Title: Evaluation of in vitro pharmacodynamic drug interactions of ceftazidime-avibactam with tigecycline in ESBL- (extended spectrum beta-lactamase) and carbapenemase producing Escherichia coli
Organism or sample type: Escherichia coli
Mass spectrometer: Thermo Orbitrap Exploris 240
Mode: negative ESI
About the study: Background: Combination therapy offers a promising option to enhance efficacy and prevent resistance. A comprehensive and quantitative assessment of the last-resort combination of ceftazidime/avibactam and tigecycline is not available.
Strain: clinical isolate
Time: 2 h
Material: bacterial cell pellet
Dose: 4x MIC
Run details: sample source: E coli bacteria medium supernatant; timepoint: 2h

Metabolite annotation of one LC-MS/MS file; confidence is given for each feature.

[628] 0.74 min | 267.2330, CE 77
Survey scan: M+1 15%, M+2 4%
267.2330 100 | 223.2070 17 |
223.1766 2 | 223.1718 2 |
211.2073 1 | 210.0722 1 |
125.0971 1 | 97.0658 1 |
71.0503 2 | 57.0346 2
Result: Composition C17H31O2-; not identified further. Likely class: Fatty Acyls. Possibly formed in the source.
Peak formulas, by exact mass: m/z 57.0346 C3H5O- | m/z 71.0503 C4H7O- (loss of C13H24O) | m/z 97.0658 C6H9O- (loss of C11H22O) | m/z 125.0971 C8H13O- (loss of C9H18O) | m/z 211.2073 C14H27O- (loss of C3H4O) | m/z 223.2070 C15H27O- (loss of C2H4O) | m/z 267.2330 precursor

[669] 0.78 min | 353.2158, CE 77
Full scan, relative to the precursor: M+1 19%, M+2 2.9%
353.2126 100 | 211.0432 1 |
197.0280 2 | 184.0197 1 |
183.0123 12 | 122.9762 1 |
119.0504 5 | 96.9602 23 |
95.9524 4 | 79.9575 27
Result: Unknown.

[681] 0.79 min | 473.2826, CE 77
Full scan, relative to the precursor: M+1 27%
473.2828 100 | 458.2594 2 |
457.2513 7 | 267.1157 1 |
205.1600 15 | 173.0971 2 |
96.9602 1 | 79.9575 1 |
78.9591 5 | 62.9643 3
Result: Likely formula C28H43O4P ([M-H]-, ion C28H42O4P-). Likely class: Organic phosphoric acids and derivatives.
Structure candidates for C28H43O4P [M-H]-, most likely first: bis(2,4-ditert-butylphenyl) hydrogen phosphate, CC(C)(C)c1ccc(OP(=O)(O)Oc2ccc(C(C)(C)C)cc2C(C)(C)C)c(C(C)(C)C)c1, p=46% | bis(3,5-ditert-butyl-4-hydroxyphenyl)phosphinic acid, CC(C)(C)c1cc(P(=O)(O)c2cc(C(C)(C)C)c(O)c(C(C)(C)C)c2)cc(C(C)(C)C)c1O, p=9% | CC(C)(C)CC(C)(C)c1ccc(OP(=O)(O)Oc2ccc(C(C)(C)CC(C)(C)C)cc2)cc1, p=6% | bis(3,5-ditert-butylphenyl) hydrogen phosphate, CC(C)(C)c1cc(OP(=O)(O)Oc2cc(C(C)(C)C)cc(C(C)(C)C)c2)cc(C(C)(C)C)c1, p=3% | something else, p=36%
Peak formulas, by exact mass: m/z 78.9591 O3P- | m/z 173.0971 C12H13O- | m/z 205.1600 C14H21O- | m/z 267.1157 C14H20O3P- | m/z 457.2513 C27H38O4P- (loss of CH4) | m/z 458.2594 C27H39O4P-• | m/z 473.2828 precursor

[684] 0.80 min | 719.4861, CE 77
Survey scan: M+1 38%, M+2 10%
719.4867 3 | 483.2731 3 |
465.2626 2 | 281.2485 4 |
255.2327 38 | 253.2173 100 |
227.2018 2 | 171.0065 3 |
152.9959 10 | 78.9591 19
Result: Lipid: PG 16:0_16:1 (C38H73O10P, [M-H]-).
Peak formulas, by exact mass: m/z 78.9591 O3P- | m/z 152.9959 C3H6O5P- | m/z 253.2173 C16H29O2- | m/z 255.2327 C16H31O2- | m/z 719.4867 precursor

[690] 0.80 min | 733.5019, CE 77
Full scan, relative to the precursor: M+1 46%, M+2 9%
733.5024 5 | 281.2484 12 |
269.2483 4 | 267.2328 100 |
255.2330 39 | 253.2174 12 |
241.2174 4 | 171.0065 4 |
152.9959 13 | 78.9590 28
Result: Lipid: PG 16:0_17:1 (C39H75O10P, [M-H]-). Double-bond positions are not determined.
Peak formulas, by exact mass: m/z 78.9590 O3P- | m/z 152.9959 C3H6O5P- | m/z 171.0065 C3H8O6P- | m/z 241.2174 C15H29O2- | m/z 253.2174 C16H29O2- | m/z 255.2330 C16H31O2- | m/z 267.2328 C17H31O2- | m/z 269.2483 C17H33O2- | m/z 281.2484 C18H33O2- | m/z 733.5024 precursor

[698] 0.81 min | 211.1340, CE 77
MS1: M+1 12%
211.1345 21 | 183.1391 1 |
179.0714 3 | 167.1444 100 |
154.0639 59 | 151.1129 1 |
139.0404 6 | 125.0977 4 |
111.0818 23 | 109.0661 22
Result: Likely formula C12H20O3 ([M-H]-, ion C12H19O3-).
Structure candidates for C12H20O3 [M-H]-, most likely first: 2-tert-butyl-5,5-dimethyl-4-oxohex-2-enoic acid, CC(C)(C)C(=O)C=C(C(=O)O)C(C)(C)C, p=6% | 3,3-bis(2-methylpropyl)oxolane-2,5-dione, CC(C)CC1(CC(C)C)CC(=O)OC1=O, p=6% | 3,5-ditert-butyl-5-hydroxyfuran-2-one, CC(C)(C)C1=CC(O)(C(C)(C)C)OC1=O, p=6% | 3,4-ditert-butyloxolane-2,5-dione, CC(C)(C)C1C(=O)OC(=O)C1C(C)(C)C, p=3% | something else, p=79%
Peak formulas, by exact mass: m/z 109.0661 C7H9O- (loss of C5H10O2) | m/z 111.0818 C7H11O- (loss of C5H8O2) | m/z 125.0977 C8H13O- (loss of C4H6O2) | m/z 139.0404 C7H7O3- (loss of C5H12) | m/z 154.0639 C8H10O3-• | m/z 167.1444 C11H19O- (loss of CO2) | m/z 211.1345 precursor

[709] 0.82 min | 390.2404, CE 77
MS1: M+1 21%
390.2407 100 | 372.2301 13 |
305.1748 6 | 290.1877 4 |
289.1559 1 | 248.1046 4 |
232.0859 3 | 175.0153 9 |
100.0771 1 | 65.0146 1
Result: Likely formula C21H33N3O4 ([M-H]-, ion C21H32N3O4-).
Structure candidates for C21H33N3O4 [M-H]-, most likely first: CC(C)(C)C(=O)Nc1cc(NC(=O)C(C)(C)C)c(O)c(NC(=O)C(C)(C)C)c1 (in silico), p=14% | CC(C)(C)NC(=O)c1cc(NC(=O)C(C)(C)C)c(O)c(NC(=O)C(C)(C)C)c1, p=6% | CC(C)(C)NC(=O)c1cc(NC(=O)C(C)(C)C)cc(NC(=O)C(C)(C)C)c1O, p=3% | something else, p=77%
Peak formulas, by exact mass: m/z 65.0146 C3HN2- | m/z 100.0771 C5H10NO- | m/z 232.0859 C12H12N2O3-• | m/z 248.1046 C12H14N3O3- (loss of C9H18O) | m/z 289.1559 C16H21N2O3- (loss of C5H11NO) | m/z 290.1877 C16H24N3O2- (loss of C5H8O2) | m/z 372.2301 C21H30N3O3- (loss of H2O) | m/z 390.2407 precursor

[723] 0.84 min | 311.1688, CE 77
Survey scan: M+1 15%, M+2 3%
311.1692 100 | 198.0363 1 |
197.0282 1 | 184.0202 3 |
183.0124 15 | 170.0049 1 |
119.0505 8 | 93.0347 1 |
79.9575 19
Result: Likely formula C17H28O3S ([M-H]-, ion C17H27O3S-). Likely class: Benzene and substituted derivatives.
Structure candidates for C17H28O3S [M-H]-, most likely first: 4-undecan-3-ylbenzenesulfonic acid, CCCCCCCCC(CC)c1ccc(S(=O)(=O)O)cc1, p=14% | 4-undecan-2-ylbenzenesulfonic acid, CCCCCCCCCC(C)c1ccc(S(=O)(=O)O)cc1, p=8% | something else, p=78%
Peak formulas, by exact mass: m/z 93.0347 C6H5O- | m/z 119.0505 C8H7O- (loss of C9H20O2S) | m/z 183.0124 C8H7O3S- (loss of C9H20) | m/z 184.0202 C8H8O3S-• | m/z 197.0282 C9H9O3S- (loss of C8H18) | m/z 311.1692 precursor

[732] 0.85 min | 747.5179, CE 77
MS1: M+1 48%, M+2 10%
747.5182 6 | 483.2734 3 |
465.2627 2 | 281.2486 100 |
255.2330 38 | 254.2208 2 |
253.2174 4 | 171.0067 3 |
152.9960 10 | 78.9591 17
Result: Head-group and chain ions give phosphatidylglycerol (or its isomer BMP): PG 16:0_18:1, C40H77O10P, [M-H]-.
Peak formulas, by exact mass: m/z 78.9591 O3P- | m/z 152.9960 C3H6O5P- | m/z 253.2174 C16H29O2- | m/z 255.2330 C16H31O2- | m/z 281.2486 C18H33O2- | m/z 747.5182 precursor

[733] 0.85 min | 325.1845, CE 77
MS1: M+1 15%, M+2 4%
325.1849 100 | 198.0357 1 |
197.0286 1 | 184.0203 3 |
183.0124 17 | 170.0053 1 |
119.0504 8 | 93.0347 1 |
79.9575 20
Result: Likely formula C18H30O3S ([M-H]-, ion C18H29O3S-). Likely class: Benzene and substituted derivatives.
Structure candidates for C18H30O3S [M-H]-, most likely first: 4-dodecan-3-ylbenzenesulfonic acid, CCCCCCCCCC(CC)c1ccc(S(=O)(=O)O)cc1, p=14% | 2-dodecan-3-ylbenzenesulfonic acid, CCCCCCCCCC(CC)c1ccccc1S(=O)(=O)O, p=5% | 4-dodecan-2-ylbenzenesulfonic acid, CCCCCCCCCCC(C)c1ccc(S(=O)(=O)O)cc1, p=5% | something else, p=76%
Peak formulas, by exact mass: m/z 93.0347 C6H5O- | m/z 119.0504 C8H7O- | m/z 183.0124 C8H7O3S- (loss of C10H22) | m/z 184.0203 C8H8O3S-• | m/z 197.0286 C9H9O3S- (loss of C9H20) | m/z 325.1849 precursor

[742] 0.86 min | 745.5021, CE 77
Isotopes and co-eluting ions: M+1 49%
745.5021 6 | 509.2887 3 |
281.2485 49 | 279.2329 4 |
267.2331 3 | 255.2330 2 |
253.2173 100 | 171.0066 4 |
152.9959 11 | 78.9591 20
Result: PG 16:1_18:1, C40H75O10P, [M-H]-; phosphatidylglycerol (or its isomer BMP) by its class-specific fragments.
Peak formulas, by exact mass: m/z 78.9591 O3P- | m/z 152.9959 C3H6O5P- | m/z 253.2173 C16H29O2- | m/z 279.2329 C18H31O2- | m/z 281.2485 C18H33O2- | m/z 745.5021 precursor

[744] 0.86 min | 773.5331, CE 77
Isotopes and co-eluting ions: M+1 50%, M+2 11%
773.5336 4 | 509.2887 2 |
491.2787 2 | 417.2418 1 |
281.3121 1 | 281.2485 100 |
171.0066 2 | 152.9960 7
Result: Fragments are those of a phosphatidylglycerol (or its isomer BMP). Mass fits PG 18:1_18:1, C42H79O10P, as [M-H]-.
Peak formulas, by exact mass: m/z 152.9960 C3H6O5P- | m/z 281.2485 C18H33O2- | m/z 773.5336 precursor

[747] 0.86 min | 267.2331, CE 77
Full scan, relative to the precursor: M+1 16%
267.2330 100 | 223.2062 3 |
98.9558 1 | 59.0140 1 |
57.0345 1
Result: Composition C17H31O2-; not identified further. Likely class: Fatty Acyls. Possibly formed in the source.
Peak formulas, by exact mass: m/z 57.0345 C3H5O- | m/z 59.0140 C2H3O2- | m/z 223.2062 C15H27O- (loss of C2H4O) | m/z 267.2330 precursor

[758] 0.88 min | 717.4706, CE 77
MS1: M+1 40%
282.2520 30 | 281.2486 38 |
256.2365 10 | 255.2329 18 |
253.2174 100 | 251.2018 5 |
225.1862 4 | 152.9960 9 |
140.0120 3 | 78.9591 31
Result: Fragments are those of a phosphatidylglycerol (or its isomer BMP). Mass fits PG 16:1_16:1, C38H71O10P, as [M-H]-.
Peak formulas, by exact mass: m/z 78.9591 O3P- | m/z 152.9960 C3H6O5P- | m/z 251.2018 C16H27O2- | m/z 253.2174 C16H29O2- | m/z 255.2329 C16H31O2- | m/z 281.2486 C18H33O2-

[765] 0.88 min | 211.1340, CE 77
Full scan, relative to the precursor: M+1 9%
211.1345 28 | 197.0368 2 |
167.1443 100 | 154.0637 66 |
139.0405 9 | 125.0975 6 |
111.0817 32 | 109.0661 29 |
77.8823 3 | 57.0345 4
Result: Likely formula C12H20O3 ([M-H]-, ion C12H19O3-).
Structure candidates for C12H20O3 [M-H]-, most likely first: 2-tert-butyl-5,5-dimethyl-4-oxohex-2-enoic acid, CC(C)(C)C(=O)C=C(C(=O)O)C(C)(C)C, p=6% | 3,3-bis(2-methylpropyl)oxolane-2,5-dione, CC(C)CC1(CC(C)C)CC(=O)OC1=O, p=6% | 3,5-ditert-butyl-5-hydroxyfuran-2-one, CC(C)(C)C1=CC(O)(C(C)(C)C)OC1=O, p=6% | 3,4-ditert-butyloxolane-2,5-dione, CC(C)(C)C1C(=O)OC(=O)C1C(C)(C)C, p=3% | something else, p=79%
Peak formulas, by exact mass: m/z 109.0661 C7H9O- (loss of C5H10O2) | m/z 111.0817 C7H11O- (loss of C5H8O2) | m/z 125.0975 C8H13O- (loss of C4H6O2) | m/z 139.0405 C7H7O3- (loss of C5H12) | m/z 154.0637 C8H10O3-• | m/z 167.1443 C11H19O- (loss of CO2) | m/z 211.1345 precursor

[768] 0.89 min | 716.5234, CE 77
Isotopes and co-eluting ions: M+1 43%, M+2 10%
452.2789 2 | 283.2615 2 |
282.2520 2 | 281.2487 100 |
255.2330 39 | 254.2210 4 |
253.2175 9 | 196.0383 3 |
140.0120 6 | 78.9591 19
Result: phosphatidylethanolamine; PE 16:0_18:1; C39H76NO8P; [M-H]-.
Peak formulas, by exact mass: m/z 78.9591 O3P- | m/z 140.0120 C2H7NO4P- | m/z 253.2175 C16H29O2- | m/z 255.2330 C16H31O2- | m/z 281.2487 C18H33O2-

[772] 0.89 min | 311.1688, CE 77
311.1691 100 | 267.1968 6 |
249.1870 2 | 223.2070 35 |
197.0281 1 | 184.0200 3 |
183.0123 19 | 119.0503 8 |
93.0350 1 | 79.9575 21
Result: Likely formula C17H28O3S ([M-H]-, ion C17H27O3S-). Likely class: Benzene and substituted derivatives.
Structure candidates for C17H28O3S [M-H]-, most likely first: 4-undecan-3-ylbenzenesulfonic acid, CCCCCCCCC(CC)c1ccc(S(=O)(=O)O)cc1, p=8% | 4-undecan-2-ylbenzenesulfonic acid, CCCCCCCCCC(C)c1ccc(S(=O)(=O)O)cc1, p=8% | something else, p=84%
Peak formulas, by exact mass: m/z 119.0503 C8H7O- (loss of C9H20O2S) | m/z 183.0123 C8H7O3S- (loss of C9H20) | m/z 223.2070 C15H27O- (loss of C2O2S) | m/z 249.1870 C16H25O2- (loss of CH2OS) | m/z 267.1968 C16H27O3- (loss of CS) | m/z 311.1691 precursor

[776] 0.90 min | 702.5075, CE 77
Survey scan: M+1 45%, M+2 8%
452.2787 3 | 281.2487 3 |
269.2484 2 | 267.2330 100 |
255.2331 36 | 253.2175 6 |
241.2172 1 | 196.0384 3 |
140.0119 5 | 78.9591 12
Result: Fragments are those of a phosphatidylethanolamine. Mass fits PE 16:0_17:1, C38H74NO8P, as [M-H]-.
Peak formulas, by exact mass: m/z 78.9591 O3P- | m/z 140.0119 C2H7NO4P- | m/z 253.2175 C16H29O2- | m/z 255.2331 C16H31O2- | m/z 267.2330 C17H31O2-

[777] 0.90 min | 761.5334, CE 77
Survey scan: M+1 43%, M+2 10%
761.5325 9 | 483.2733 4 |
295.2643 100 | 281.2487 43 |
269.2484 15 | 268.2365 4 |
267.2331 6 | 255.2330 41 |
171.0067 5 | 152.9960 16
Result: Level 3: PG 35:1 | C41H79O10P | [M-H]-. Only the total of carbons and double bonds is known.
Peak formulas, by exact mass: m/z 152.9960 C3H6O5P- | m/z 171.0067 C3H8O6P- | m/z 255.2330 C16H31O2- | m/z 267.2331 C17H31O2- | m/z 269.2484 C17H33O2- | m/z 281.2487 C18H33O2- | m/z 295.2643 C19H35O2- | m/z 761.5325 precursor

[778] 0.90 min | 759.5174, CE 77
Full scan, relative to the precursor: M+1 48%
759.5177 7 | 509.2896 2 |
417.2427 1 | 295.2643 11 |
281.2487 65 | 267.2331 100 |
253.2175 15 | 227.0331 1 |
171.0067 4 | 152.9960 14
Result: Level 3: PG 17:1_18:1 | C41H77O10P | [M-H]-.
Peak formulas, by exact mass: m/z 152.9960 C3H6O5P- | m/z 171.0067 C3H8O6P- | m/z 253.2175 C16H29O2- | m/z 267.2331 C17H31O2- | m/z 281.2487 C18H33O2- | m/z 295.2643 C19H35O2- | m/z 759.5177 precursor

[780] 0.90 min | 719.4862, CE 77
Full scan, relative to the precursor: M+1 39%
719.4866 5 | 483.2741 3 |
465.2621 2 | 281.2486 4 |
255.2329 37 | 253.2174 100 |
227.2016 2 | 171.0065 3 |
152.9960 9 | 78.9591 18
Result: Head-group and chain ions give phosphatidylglycerol (or its isomer BMP): PG 16:0_16:1, C38H73O10P, [M-H]-. Double-bond positions are not determined.
Peak formulas, by exact mass: m/z 78.9591 O3P- | m/z 152.9960 C3H6O5P- | m/z 253.2174 C16H29O2- | m/z 255.2329 C16H31O2- | m/z 281.2486 C18H33O2- | m/z 719.4866 precursor

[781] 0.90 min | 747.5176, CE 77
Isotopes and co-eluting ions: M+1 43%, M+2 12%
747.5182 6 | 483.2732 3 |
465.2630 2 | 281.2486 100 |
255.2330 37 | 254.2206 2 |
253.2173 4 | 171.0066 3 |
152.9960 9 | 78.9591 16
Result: Level 3: PG 16:0_18:1 | C40H77O10P | [M-H]-. Chain lengths come from the fragments; sn-positions and double-bond positions are open.
Peak formulas, by exact mass: m/z 78.9591 O3P- | m/z 152.9960 C3H6O5P- | m/z 253.2173 C16H29O2- | m/z 255.2330 C16H31O2- | m/z 281.2486 C18H33O2- | m/z 747.5182 precursor

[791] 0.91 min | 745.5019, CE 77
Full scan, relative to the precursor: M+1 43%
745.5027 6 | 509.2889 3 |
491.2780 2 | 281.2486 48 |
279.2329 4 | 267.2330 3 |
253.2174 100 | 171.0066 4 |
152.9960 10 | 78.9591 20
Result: [M-H]- of PG 16:1_18:1, C40H75O10P (rule-based lipid annotation). Double-bond positions are not determined.
Peak formulas, by exact mass: m/z 78.9591 O3P- | m/z 152.9960 C3H6O5P- | m/z 253.2174 C16H29O2- | m/z 281.2486 C18H33O2- | m/z 745.5027 precursor

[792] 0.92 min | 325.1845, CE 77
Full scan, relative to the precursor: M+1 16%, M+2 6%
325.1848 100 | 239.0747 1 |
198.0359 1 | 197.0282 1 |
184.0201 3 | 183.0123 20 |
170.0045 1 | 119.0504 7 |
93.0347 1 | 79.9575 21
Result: Likely formula C18H30O3S ([M-H]-, ion C18H29O3S-). Likely class: Benzene and substituted derivatives.
Structure candidates for C18H30O3S [M-H]-, most likely first: 4-dodecan-3-ylbenzenesulfonic acid, CCCCCCCCCC(CC)c1ccc(S(=O)(=O)O)cc1, p=14% | 2-dodecan-3-ylbenzenesulfonic acid, CCCCCCCCCC(CC)c1ccccc1S(=O)(=O)O, p=5% | 4-dodecan-2-ylbenzenesulfonic acid, CCCCCCCCCCC(C)c1ccc(S(=O)(=O)O)cc1, p=5% | something else, p=76%
Peak formulas, by exact mass: m/z 119.0504 C8H7O- | m/z 183.0123 C8H7O3S- (loss of C10H22) | m/z 184.0201 C8H8O3S-• | m/z 197.0282 C9H9O3S- (loss of C9H20) | m/z 325.1848 precursor

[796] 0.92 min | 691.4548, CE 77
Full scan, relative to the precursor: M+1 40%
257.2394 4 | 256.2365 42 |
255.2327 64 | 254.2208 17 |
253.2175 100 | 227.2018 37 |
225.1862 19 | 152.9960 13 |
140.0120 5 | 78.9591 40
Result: PG 30:1, C36H69O10P, [M-H]-; phosphatidylglycerol (or its isomer BMP) by its class-specific fragments. Only the total of carbons and double bonds is known.
Peak formulas, by exact mass: m/z 78.9591 O3P- | m/z 152.9960 C3H6O5P- | m/z 225.1862 C14H25O2- | m/z 227.2018 C14H27O2- | m/z 253.2175 C16H29O2- | m/z 255.2327 C16H31O2-

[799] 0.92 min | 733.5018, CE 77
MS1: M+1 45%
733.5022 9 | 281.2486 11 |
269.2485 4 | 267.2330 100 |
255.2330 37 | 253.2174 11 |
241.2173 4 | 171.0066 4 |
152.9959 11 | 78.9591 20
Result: Fragments are those of a phosphatidylglycerol (or its isomer BMP). Mass fits PG 16:0_17:1, C39H75O10P, as [M-H]-.
Peak formulas, by exact mass: m/z 78.9591 O3P- | m/z 152.9959 C3H6O5P- | m/z 171.0066 C3H8O6P- | m/z 253.2174 C16H29O2- | m/z 255.2330 C16H31O2- | m/z 267.2330 C17H31O2- | m/z 269.2485 C17H33O2- | m/z 281.2486 C18H33O2- | m/z 733.5022 precursor

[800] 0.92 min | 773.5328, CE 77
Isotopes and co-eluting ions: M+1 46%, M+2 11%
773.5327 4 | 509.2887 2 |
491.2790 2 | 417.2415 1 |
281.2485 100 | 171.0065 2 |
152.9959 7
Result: PG 18:1_18:1, C42H79O10P, [M-H]-; phosphatidylglycerol (or its isomer BMP) by its class-specific fragments.
Peak formulas, by exact mass: m/z 152.9959 C3H6O5P- | m/z 281.2485 C18H33O2- | m/z 773.5327 precursor

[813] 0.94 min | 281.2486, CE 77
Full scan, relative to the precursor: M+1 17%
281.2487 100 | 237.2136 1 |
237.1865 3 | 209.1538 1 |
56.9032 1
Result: Composition C18H33O2-; not identified further. Possibly formed in the source.
Peak formulas, by exact mass: m/z 209.1538 C13H21O2- (loss of C5H12) | m/z 237.1865 C15H25O2- (loss of C3H8) | m/z 281.2487 precursor

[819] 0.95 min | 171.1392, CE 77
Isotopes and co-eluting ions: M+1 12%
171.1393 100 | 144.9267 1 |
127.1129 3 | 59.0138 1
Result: Likely formula C10H20O2 ([M-H]-, ion C10H19O2-).
Structure candidates for C10H20O2 [M-H]-, most likely first: CCCCCC(CC)OC(C)=O, p=14% | something else, p=86%
Peak formulas, by exact mass: m/z 59.0138 C2H3O2- (loss of C8H16) | m/z 127.1129 C8H15O- (loss of C2H4O) | m/z 171.1393 precursor

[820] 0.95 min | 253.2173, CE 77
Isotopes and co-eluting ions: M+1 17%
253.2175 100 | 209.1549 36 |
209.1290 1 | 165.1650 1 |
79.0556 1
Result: Composition C16H29O2-; not identified further. Possibly formed in the source.
Peak formulas, by exact mass: m/z 209.1549 C13H21O2- (loss of C3H8) | m/z 253.2175 precursor

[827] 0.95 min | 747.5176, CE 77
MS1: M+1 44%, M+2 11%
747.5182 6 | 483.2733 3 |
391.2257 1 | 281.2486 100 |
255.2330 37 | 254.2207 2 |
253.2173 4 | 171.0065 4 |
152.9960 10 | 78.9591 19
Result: [M-H]- of PG 16:0_18:1, C40H77O10P (rule-based lipid annotation).
Peak formulas, by exact mass: m/z 78.9591 O3P- | m/z 152.9960 C3H6O5P- | m/z 255.2330 C16H31O2- | m/z 281.2486 C18H33O2- | m/z 747.5182 precursor

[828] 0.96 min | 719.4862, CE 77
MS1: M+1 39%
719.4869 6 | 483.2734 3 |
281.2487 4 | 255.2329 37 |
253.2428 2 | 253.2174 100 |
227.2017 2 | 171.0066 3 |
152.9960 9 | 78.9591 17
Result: Lipid: PG 16:0_16:1 (C38H73O10P, [M-H]-).
Peak formulas, by exact mass: m/z 78.9591 O3P- | m/z 152.9960 C3H6O5P- | m/z 253.2174 C16H29O2- | m/z 255.2329 C16H31O2- | m/z 281.2487 C18H33O2- | m/z 719.4869 precursor

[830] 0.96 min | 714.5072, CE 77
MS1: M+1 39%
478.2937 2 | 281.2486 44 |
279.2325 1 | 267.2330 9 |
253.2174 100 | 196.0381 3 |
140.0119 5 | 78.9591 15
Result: Head-group and chain ions give phosphatidylethanolamine: PE 16:1_18:1, C39H74NO8P, [M-H]-. Chain lengths come from the fragments; sn-positions and double-bond positions are open.
Peak formulas, by exact mass: m/z 78.9591 O3P- | m/z 140.0119 C2H7NO4P- | m/z 253.2174 C16H29O2- | m/z 267.2330 C17H31O2- | m/z 281.2486 C18H33O2-

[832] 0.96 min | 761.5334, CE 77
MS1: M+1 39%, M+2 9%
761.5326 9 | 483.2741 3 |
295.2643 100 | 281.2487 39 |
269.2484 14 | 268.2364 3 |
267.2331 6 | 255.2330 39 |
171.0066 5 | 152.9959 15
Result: Fragments are those of a phosphatidylglycerol (or its isomer BMP). Mass fits PG 35:1, C41H79O10P, as [M-H]-. Only the total of carbons and double bonds is known.
Peak formulas, by exact mass: m/z 152.9959 C3H6O5P- | m/z 171.0066 C3H8O6P- | m/z 255.2330 C16H31O2- | m/z 267.2331 C17H31O2- | m/z 269.2484 C17H33O2- | m/z 281.2487 C18H33O2- | m/z 295.2643 C19H35O2- | m/z 761.5326 precursor

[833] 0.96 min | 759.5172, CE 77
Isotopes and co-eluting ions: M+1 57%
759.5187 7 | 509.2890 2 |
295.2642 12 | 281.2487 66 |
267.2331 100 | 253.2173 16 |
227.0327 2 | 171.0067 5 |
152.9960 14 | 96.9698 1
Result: Level 3: PG 17:1_18:1 | C41H77O10P | [M-H]-. Double-bond positions are not determined.
Peak formulas, by exact mass: m/z 152.9960 C3H6O5P- | m/z 171.0067 C3H8O6P- | m/z 253.2173 C16H29O2- | m/z 267.2331 C17H31O2- | m/z 281.2487 C18H33O2- | m/z 295.2642 C19H35O2- | m/z 759.5187 precursor

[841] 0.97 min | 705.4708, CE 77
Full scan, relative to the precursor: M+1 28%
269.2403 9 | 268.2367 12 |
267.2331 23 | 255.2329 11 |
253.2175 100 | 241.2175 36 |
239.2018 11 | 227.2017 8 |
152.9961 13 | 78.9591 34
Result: Level 3: PG 15:0_16:1 | C37H71O10P | [M-H]-.
Peak formulas, by exact mass: m/z 78.9591 O3P- | m/z 152.9961 C3H6O5P- | m/z 227.2017 C14H27O2- | m/z 239.2018 C15H27O2- | m/z 241.2175 C15H29O2- | m/z 253.2175 C16H29O2- | m/z 255.2329 C16H31O2- | m/z 267.2331 C17H31O2-

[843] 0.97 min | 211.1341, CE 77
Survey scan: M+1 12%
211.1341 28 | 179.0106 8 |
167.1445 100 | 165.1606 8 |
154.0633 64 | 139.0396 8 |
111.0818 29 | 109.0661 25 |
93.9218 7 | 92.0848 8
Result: Likely formula C12H20O3 ([M-H]-, ion C12H19O3-).
Structure candidates for C12H20O3 [M-H]-, most likely first: 2-tert-butyl-5,5-dimethyl-4-oxohex-2-enoic acid, CC(C)(C)C(=O)C=C(C(=O)O)C(C)(C)C, p=6% | 3,3-bis(2-methylpropyl)oxolane-2,5-dione, CC(C)CC1(CC(C)C)CC(=O)OC1=O, p=6% | 3,5-ditert-butyl-5-hydroxyfuran-2-one, CC(C)(C)C1=CC(O)(C(C)(C)C)OC1=O, p=6% | 3,4-ditert-butyloxolane-2,5-dione, CC(C)(C)C1C(=O)OC(=O)C1C(C)(C)C, p=3% | something else, p=79%
Peak formulas, by exact mass: m/z 109.0661 C7H9O- (loss of C5H10O2) | m/z 111.0818 C7H11O- (loss of C5H8O2) | m/z 139.0396 C7H7O3- (loss of C5H12) | m/z 154.0633 C8H10O3-• | m/z 167.1445 C11H19O- (loss of CO2) | m/z 211.1341 precursor

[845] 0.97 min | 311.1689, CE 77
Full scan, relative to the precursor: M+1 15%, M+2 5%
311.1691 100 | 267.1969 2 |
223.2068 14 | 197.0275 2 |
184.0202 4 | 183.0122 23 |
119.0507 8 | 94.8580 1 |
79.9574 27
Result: Likely formula C17H28O3S ([M-H]-, ion C17H27O3S-). Likely class: Benzene and substituted derivatives.
Structure candidates for C17H28O3S [M-H]-, most likely first: 4-undecan-3-ylbenzenesulfonic acid, CCCCCCCCC(CC)c1ccc(S(=O)(=O)O)cc1, p=8% | 4-undecan-2-ylbenzenesulfonic acid, CCCCCCCCCC(C)c1ccc(S(=O)(=O)O)cc1, p=8% | something else, p=84%
Peak formulas, by exact mass: m/z 119.0507 C8H7O- (loss of C9H20O2S) | m/z 183.0122 C8H7O3S- (loss of C9H20) | m/z 184.0202 C8H8O3S-• | m/z 197.0275 C9H9O3S- (loss of C8H18) | m/z 223.2068 C15H27O- (loss of C2O2S) | m/z 267.1969 C16H27O3- (loss of CS) | m/z 311.1691 precursor
